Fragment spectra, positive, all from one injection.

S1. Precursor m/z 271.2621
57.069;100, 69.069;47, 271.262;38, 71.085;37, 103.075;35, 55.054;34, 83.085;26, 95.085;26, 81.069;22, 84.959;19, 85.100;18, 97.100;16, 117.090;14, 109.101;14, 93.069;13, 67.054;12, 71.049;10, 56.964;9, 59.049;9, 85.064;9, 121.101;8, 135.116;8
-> C17H35O2+; most likely C17H34O2 as [M+H]+. No structure assigned. Estimated probability 0.95. Retention time: 1156 s.
Chance of each structure for C17H34O2 [M+H]+: Methyl hexadecanoate, CCCCCCCCCCCCCCCC(=O)OC 0.37; not listed 0.63
Peaks: 271.262 precursor; 135.116 C10H15+; 121.101 C9H13+; 117.090 C6H13O2+; 109.101 C8H13+; 103.075 C5H11O2+; 97.100 C7H13+; 95.085 C7H11+; 93.069 C7H9+; 85.100 C6H13+; 85.064 C5H9O+; 83.085 C6H11+; 81.069 C6H9+; 71.085 C5H11+; 71.049 C4H7O+; 69.069 C5H9+; 67.054 C5H7+; 59.049 C3H7O+; 57.069 C4H9+; 55.054 C4H7+

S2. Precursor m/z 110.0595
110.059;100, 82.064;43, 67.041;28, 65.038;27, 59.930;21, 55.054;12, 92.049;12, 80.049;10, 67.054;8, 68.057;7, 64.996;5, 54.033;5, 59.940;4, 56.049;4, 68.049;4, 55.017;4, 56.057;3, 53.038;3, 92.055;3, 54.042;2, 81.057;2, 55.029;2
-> Composition C6H8NO+; not identified further. May be an in-source fragment. Estimated probability 1.00. Retention time: 1158 s.
Peaks: 110.059 precursor; 92.049 C6H6N+; 82.064 C5H8N+; 80.049 C5H6N+; 68.049 C4H6N+; 67.054 C5H7+; 65.038 C5H5+; 56.049 C3H6N+; 55.054 C4H7+; 55.017 C3H3O+; 54.033 C3H4N+; 53.038 C4H5+

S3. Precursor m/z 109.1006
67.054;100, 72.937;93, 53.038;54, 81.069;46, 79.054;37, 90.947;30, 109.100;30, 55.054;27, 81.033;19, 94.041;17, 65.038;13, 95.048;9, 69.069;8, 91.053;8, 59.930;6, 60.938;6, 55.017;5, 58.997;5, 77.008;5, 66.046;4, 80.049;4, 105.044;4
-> Composition C8H13+; not identified further. May be an in-source fragment. Estimated probability 0.99. Retention time: 1159 s.
Peaks: 109.100 precursor; 81.069 C6H9+; 79.054 C6H7+; 69.069 C5H9+; 67.054 C5H7+; 65.038 C5H5+; 55.054 C4H7+; 53.038 C4H5+

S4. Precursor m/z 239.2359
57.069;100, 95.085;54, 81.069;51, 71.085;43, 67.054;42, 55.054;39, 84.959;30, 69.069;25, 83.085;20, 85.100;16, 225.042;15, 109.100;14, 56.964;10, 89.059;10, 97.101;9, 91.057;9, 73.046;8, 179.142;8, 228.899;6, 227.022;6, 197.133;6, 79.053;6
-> Composition C16H31O+; not identified further. Estimated probability 1.00. Retention time: 1159 s.
Peaks: 109.100 C8H13+; 97.101 C7H13+; 95.085 C7H11+; 85.100 C6H13+; 83.085 C6H11+; 81.069 C6H9+; 79.053 C6H7+; 71.085 C5H11+; 69.069 C5H9+; 67.054 C5H7+; 57.069 C4H9+; 55.054 C4H7+

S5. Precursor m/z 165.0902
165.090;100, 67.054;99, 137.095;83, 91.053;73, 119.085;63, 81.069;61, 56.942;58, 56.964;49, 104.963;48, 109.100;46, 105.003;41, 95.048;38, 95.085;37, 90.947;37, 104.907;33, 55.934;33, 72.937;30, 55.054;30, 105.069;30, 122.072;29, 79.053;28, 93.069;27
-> Composition C10H13O2+; not identified further. Estimated probability 1.00. Retention time: 1159 s.
Chance of each structure for C10H12O2 [M+H]+: CC1=C2CCC(C)C=C2OC1=O 0.05; 3,7-dimethyl-5,6-dihydro-4H-1-benzofuran-2-one, CC1=C2OC(=O)C(C)=C2CCC1 0.04; 4-oxatricyclo[6.2.1.02,7]undec-9-en-3-one, O=C1OCCC2C3C=CC(C3)C12 0.04; 3,6-dimethyl-5,6-dihydro-4H-2-benzofuran-1-one, CC1=C2CCC(C)C=C2C(=O)O1 0.03; not listed 0.84
Peaks: 165.090 precursor; 137.095 C9H13O+; 122.072 C8H10O+•; 119.085 C9H11+; 109.100 C8H13+; 105.069 C8H9+; 95.085 C7H11+; 95.048 C6H7O+; 93.069 C7H9+; 91.053 C7H7+; 81.069 C6H9+; 79.053 C6H7+; 67.054 C5H7+; 55.054 C4H7+

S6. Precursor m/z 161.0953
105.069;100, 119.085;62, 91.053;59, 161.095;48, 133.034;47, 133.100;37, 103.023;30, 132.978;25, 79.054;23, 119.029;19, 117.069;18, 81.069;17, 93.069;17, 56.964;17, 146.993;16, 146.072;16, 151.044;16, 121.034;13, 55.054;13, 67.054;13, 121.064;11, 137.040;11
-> Composition C11H13O+; not identified further. Estimated probability 1.00. Retention time: 1159 s.
Peaks: 161.095 precursor; 146.072 C10H10O+•; 133.100 C10H13+; 121.064 C8H9O+; 119.085 C9H11+; 117.069 C9H9+; 105.069 C8H9+; 93.069 C7H9+; 91.053 C7H7+; 81.069 C6H9+; 79.054 C6H7+; 67.054 C5H7+; 55.054 C4H7+

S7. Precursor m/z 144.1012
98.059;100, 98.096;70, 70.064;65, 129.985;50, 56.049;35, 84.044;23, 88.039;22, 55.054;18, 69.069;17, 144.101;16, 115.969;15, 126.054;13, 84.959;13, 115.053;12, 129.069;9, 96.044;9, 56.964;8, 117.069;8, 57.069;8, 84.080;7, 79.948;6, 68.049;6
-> Composition C7H14NO2+; not identified further. Estimated probability 0.99. Retention time: 1160 s.
Peaks: 144.101 precursor; 98.096 C6H12N+; 98.059 C5H8NO+; 96.044 C5H6NO+; 88.039 C3H6NO2+; 84.080 C5H10N+; 84.044 C4H6NO+; 70.064 C4H8N+; 69.069 C5H9+; 68.049 C4H6N+; 57.069 C4H9+; 56.049 C3H6N+; 55.054 C4H7+

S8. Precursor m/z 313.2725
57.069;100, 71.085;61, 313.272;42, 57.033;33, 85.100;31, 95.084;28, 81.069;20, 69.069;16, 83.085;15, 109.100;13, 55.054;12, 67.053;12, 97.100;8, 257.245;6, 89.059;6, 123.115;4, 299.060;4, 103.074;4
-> Lipid MG 16:0 (C19H38O4, [M+H-H2O]+); chains and positions are not fixed. Estimated probability 0.92. Retention time: 1160 s.
Peaks: 313.272 precursor; 257.245 C16H33O2+; 123.115 C9H15+; 109.100 C8H13+; 103.074 C5H11O2+; 97.100 C7H13+; 95.084 C7H11+; 85.100 C6H13+; 83.085 C6H11+; 81.069 C6H9+; 71.085 C5H11+; 69.069 C5H9+; 67.053 C5H7+; 57.069 C4H9+; 57.033 C3H5O+; 55.054 C4H7+

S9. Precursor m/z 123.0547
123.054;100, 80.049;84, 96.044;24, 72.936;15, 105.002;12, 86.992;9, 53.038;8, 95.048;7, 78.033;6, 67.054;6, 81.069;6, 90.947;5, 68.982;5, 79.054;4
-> Tentative: Nicotinamide (C6H6N2O, [M+H]+), NC(=O)c1cccnc1, or a close isomer. Could also be Isonicotinamide (NC(=O)c1ccncc1). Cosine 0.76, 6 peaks. Retention time: 1160 s.
Peaks: 123.054 precursor; 96.044 C5H6NO+; 80.049 C5H6N+; 78.033 C5H4N+; 53.038 C4H5+

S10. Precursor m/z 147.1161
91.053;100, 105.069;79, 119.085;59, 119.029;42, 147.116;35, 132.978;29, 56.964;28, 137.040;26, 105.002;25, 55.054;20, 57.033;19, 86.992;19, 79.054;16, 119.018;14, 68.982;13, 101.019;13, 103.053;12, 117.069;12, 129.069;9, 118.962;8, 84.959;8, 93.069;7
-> Composition C11H15+; not identified further. May be an in-source fragment. Estimated probability 0.99. Retention time: 1161 s.
Peaks: 147.116 precursor; 119.085 C9H11+; 117.069 C9H9+; 105.069 C8H9+; 103.053 C8H7+; 93.069 C7H9+; 91.053 C7H7+; 79.054 C6H7+; 55.054 C4H7+

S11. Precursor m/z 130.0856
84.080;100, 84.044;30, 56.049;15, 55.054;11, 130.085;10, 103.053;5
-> Composition C6H12NO2+; not identified further. Estimated probability 1.00. Retention time: 1161 s.
Peaks: 130.085 precursor; 84.080 C5H10N+; 84.044 C4H6NO+; 56.049 C3H6N+; 55.054 C4H7+

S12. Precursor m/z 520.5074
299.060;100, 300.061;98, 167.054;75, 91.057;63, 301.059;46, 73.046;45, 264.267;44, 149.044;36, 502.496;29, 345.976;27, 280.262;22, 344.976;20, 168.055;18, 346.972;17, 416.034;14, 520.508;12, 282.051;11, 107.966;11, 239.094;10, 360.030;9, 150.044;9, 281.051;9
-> Fragments are those of a ceramide. Mass fits Cer 18:1;O2/16:0, C34H67NO3, as [M+H-H2O]+. Double-bond positions are not determined. Retention time: 1162 s.
Peaks: 520.508 precursor; 502.496 C34H64NO+; 280.262 C18H34NO+; 264.267 C18H34N+

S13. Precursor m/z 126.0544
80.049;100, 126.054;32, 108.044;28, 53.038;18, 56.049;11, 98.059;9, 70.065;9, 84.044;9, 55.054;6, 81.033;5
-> C6H8NO2+; most likely C6H7NO2 as [M+H]+. No structure assigned. Estimated probability 0.76. Retention time: 1163 s.
Chance of each structure for C6H7NO2 [M+H]+: 4-Aminocatechol, Nc1ccc(O)c(O)c1 0.08; 4-iminocyclohexa-1,5-diene-1,3-diol, N=C1C=CC(O)=CC1O 0.04; 3-aminobenzene-1,2-diol, Nc1cccc(O)c1O 0.03; not listed 0.85
Peaks: 126.054 precursor; 108.044 C6H6NO+; 98.059 C5H8NO+; 84.044 C4H6NO+; 81.033 C5H5O+; 80.049 C5H6N+; 70.065 C4H8N+; 56.049 C3H6N+; 55.054 C4H7+; 53.038 C4H5+

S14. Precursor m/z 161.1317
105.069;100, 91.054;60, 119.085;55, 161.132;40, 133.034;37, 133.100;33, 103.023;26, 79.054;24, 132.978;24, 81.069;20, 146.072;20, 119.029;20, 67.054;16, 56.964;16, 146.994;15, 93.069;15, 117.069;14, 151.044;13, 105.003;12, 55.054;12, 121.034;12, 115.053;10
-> Composition C12H17+; not identified further. Estimated probability 0.99. Retention time: 1164 s.
Peaks: 161.132 precursor; 133.100 C10H13+; 119.085 C9H11+; 117.069 C9H9+; 105.069 C8H9+; 93.069 C7H9+; 91.054 C7H7+; 81.069 C6H9+; 79.054 C6H7+; 67.054 C5H7+; 55.054 C4H7+

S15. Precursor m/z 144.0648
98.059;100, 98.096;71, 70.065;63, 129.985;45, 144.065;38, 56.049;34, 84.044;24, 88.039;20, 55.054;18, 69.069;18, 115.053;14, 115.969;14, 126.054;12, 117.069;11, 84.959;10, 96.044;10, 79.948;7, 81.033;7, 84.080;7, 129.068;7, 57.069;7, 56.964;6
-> Composition C6H10NO3+; not identified further. Estimated probability 0.95. Retention time: 1165 s.
Peaks: 144.065 precursor; 126.054 C6H8NO2+; 98.059 C5H8NO+; 96.044 C5H6NO+; 88.039 C3H6NO2+; 84.044 C4H6NO+; 81.033 C5H5O+; 70.065 C4H8N+; 69.069 C5H9+; 57.069 C4H9+; 56.049 C3H6N+; 55.054 C4H7+

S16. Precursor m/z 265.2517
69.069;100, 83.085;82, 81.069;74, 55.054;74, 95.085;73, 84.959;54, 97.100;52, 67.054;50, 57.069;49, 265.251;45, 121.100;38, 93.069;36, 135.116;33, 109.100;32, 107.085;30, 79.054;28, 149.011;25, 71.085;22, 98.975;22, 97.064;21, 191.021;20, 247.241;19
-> Composition C18H33O+; not identified further. Estimated probability 1.00. Retention time: 1165 s.
Peaks: 265.251 precursor; 135.116 C10H15+; 121.100 C9H13+; 109.100 C8H13+; 107.085 C8H11+; 97.100 C7H13+; 97.064 C6H9O+; 95.085 C7H11+; 93.069 C7H9+; 83.085 C6H11+; 81.069 C6H9+; 79.054 C6H7+; 71.085 C5H11+; 69.069 C5H9+; 67.054 C5H7+; 57.069 C4H9+; 55.054 C4H7+

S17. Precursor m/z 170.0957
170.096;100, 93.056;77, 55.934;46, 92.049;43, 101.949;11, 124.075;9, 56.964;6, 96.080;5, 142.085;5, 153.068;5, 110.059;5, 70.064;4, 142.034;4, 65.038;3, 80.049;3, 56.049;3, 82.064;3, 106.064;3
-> Composition C12H12N+; not identified further. Estimated probability 1.00. Retention time: 1165 s.
Peaks: 170.096 precursor; 153.068 C12H9+; 106.064 C7H8N+; 93.056 C6H7N+•; 92.049 C6H6N+; 82.064 C5H8N+; 80.049 C5H6N+; 70.064 C4H8N+; 65.038 C5H5+; 56.049 C3H6N+

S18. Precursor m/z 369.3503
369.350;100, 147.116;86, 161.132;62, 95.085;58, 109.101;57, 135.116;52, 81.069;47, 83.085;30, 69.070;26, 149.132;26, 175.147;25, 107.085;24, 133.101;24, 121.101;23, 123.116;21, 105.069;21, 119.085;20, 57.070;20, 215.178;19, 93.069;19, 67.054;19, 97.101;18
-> Composition C27H45+; not identified further. Estimated probability 1.00. Retention time: 1167 s.
Peaks: 369.350 precursor; 215.178 C16H23+; 175.147 C13H19+; 161.132 C12H17+; 149.132 C11H17+; 147.116 C11H15+; 135.116 C10H15+; 133.101 C10H13+; 123.116 C9H15+; 121.101 C9H13+; 119.085 C9H11+; 109.101 C8H13+; 107.085 C8H11+; 105.069 C8H9+; 97.101 C7H13+; 95.085 C7H11+; 93.069 C7H9+; 83.085 C6H11+; 81.069 C6H9+; 69.070 C5H9+; 67.054 C5H7+; 57.070 C4H9+

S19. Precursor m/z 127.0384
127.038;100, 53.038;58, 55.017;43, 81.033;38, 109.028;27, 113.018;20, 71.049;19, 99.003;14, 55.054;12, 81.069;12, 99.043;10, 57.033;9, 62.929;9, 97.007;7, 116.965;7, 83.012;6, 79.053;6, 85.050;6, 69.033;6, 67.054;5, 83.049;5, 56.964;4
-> Composition C6H7O3+; not identified further. Estimated probability 0.99. Retention time: 1167 s.
Peaks: 127.038 precursor; 109.028 C6H5O2+; 99.043 C5H7O2+; 83.049 C5H7O+; 83.012 C4H3O2+; 81.033 C5H5O+; 71.049 C4H7O+; 69.033 C4H5O+; 57.033 C3H5O+; 55.054 C4H7+; 55.017 C3H3O+; 53.038 C4H5+

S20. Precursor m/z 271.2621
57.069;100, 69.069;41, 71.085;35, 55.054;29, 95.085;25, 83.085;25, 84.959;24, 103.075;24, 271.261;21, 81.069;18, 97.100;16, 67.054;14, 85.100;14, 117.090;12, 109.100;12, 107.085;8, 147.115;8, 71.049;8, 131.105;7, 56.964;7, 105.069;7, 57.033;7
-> C17H35O2+; most likely C17H34O2 as [M+H]+. No structure assigned. Estimated probability 0.95. Retention time: 1168 s.
Chance of each structure for C17H34O2 [M+H]+: Methyl hexadecanoate, CCCCCCCCCCCCCCCC(=O)OC 0.37; not listed 0.63
Peaks: 271.261 precursor; 131.105 C7H15O2+; 117.090 C6H13O2+; 109.100 C8H13+; 107.085 C8H11+; 103.075 C5H11O2+; 97.100 C7H13+; 95.085 C7H11+; 85.100 C6H13+; 83.085 C6H11+; 81.069 C6H9+; 71.085 C5H11+; 71.049 C4H7O+; 69.069 C5H9+; 67.054 C5H7+; 57.069 C4H9+; 57.033 C3H5O+; 55.054 C4H7+

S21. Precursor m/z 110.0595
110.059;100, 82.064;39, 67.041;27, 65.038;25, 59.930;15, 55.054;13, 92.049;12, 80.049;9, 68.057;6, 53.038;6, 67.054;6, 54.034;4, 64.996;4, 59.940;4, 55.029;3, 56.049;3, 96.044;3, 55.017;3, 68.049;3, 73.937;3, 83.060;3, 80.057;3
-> Composition C6H8NO+; not identified further. May be an in-source fragment. Estimated probability 1.00. Retention time: 1169 s.
Peaks: 110.059 precursor; 96.044 C5H6NO+; 92.049 C6H6N+; 82.064 C5H8N+; 80.049 C5H6N+; 68.049 C4H6N+; 67.054 C5H7+; 65.038 C5H5+; 56.049 C3H6N+; 55.054 C4H7+; 55.017 C3H3O+; 54.034 C3H4N+; 53.038 C4H5+

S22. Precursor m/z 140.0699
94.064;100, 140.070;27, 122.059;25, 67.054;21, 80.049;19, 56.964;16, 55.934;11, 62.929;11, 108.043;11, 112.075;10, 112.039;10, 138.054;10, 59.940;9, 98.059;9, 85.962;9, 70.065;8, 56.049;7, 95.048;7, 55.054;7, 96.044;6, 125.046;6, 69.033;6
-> Composition C7H10NO2+; not identified further. Estimated probability 1.00. Retention time: 1170 s.
Chance of each structure: deferiprone, Cc1c(O)c(=O)ccn1C as [M+H]+ 0.07; 5-(hydroxymethyl)-1-methylpyrrole-2-carbaldehyde, Cn1c(C=O)ccc1CO as [M+H]+ 0.06; 1,4-dimethylpyridin-1-ium-2,3-diol, Cc1cc[n+](C)c(O)c1O as [M+H]+ 0.03; not listed 0.84
Peaks: 140.070 precursor; 122.059 C7H8NO+; 112.075 C6H10NO+; 112.039 C5H6NO2+; 108.043 C6H6NO+; 98.059 C5H8NO+; 96.044 C5H6NO+; 95.048 C6H7O+; 94.064 C6H8N+; 80.049 C5H6N+; 70.065 C4H8N+; 69.033 C4H5O+; 67.054 C5H7+; 56.049 C3H6N+; 55.054 C4H7+

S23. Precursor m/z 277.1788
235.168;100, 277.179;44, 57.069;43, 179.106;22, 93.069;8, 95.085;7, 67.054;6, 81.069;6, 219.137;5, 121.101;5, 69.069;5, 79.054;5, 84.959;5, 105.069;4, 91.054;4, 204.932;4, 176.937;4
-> Composition C17H25O3+; not identified further. Estimated probability 1.00. Retention time: 1170 s.
Peaks: 277.179 precursor; 235.168 C15H23O2+; 219.137 C14H19O2+; 179.106 C11H15O2+; 121.101 C9H13+; 105.069 C8H9+; 95.085 C7H11+; 93.069 C7H9+; 91.054 C7H7+; 81.069 C6H9+; 79.054 C6H7+; 69.069 C5H9+; 67.054 C5H7+; 57.069 C4H9+

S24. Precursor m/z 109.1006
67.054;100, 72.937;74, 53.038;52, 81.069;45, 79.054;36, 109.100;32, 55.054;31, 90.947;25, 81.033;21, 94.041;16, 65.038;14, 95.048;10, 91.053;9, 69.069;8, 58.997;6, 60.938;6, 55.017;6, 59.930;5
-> Composition C8H13+; not identified further. May be an in-source fragment. Estimated probability 0.99. Retention time: 1170 s.
Peaks: 109.100 precursor; 81.069 C6H9+; 79.054 C6H7+; 69.069 C5H9+; 67.054 C5H7+; 65.038 C5H5+; 55.054 C4H7+; 53.038 C4H5+

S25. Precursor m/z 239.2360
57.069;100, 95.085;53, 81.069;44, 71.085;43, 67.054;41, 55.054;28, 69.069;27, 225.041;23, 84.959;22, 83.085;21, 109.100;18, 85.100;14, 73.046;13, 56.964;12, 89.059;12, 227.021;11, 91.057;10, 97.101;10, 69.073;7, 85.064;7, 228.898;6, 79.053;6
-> Composition C16H31O+; not identified further. Estimated probability 1.00. Retention time: 1170 s.
Peaks: 109.100 C8H13+; 97.101 C7H13+; 95.085 C7H11+; 85.100 C6H13+; 85.064 C5H9O+; 83.085 C6H11+; 81.069 C6H9+; 79.053 C6H7+; 71.085 C5H11+; 69.069 C5H9+; 67.054 C5H7+; 57.069 C4H9+; 55.054 C4H7+

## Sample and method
Organism or sample type: Homo sapiens
Instrument: Orbitrap Fusion Lumos
Extract: cold ethanol protein precipitation
Group: suite 3 material B
Material: plasma (NIST RM 8231 suite)
Method: C18 HSS T3, positive mode
Dataset: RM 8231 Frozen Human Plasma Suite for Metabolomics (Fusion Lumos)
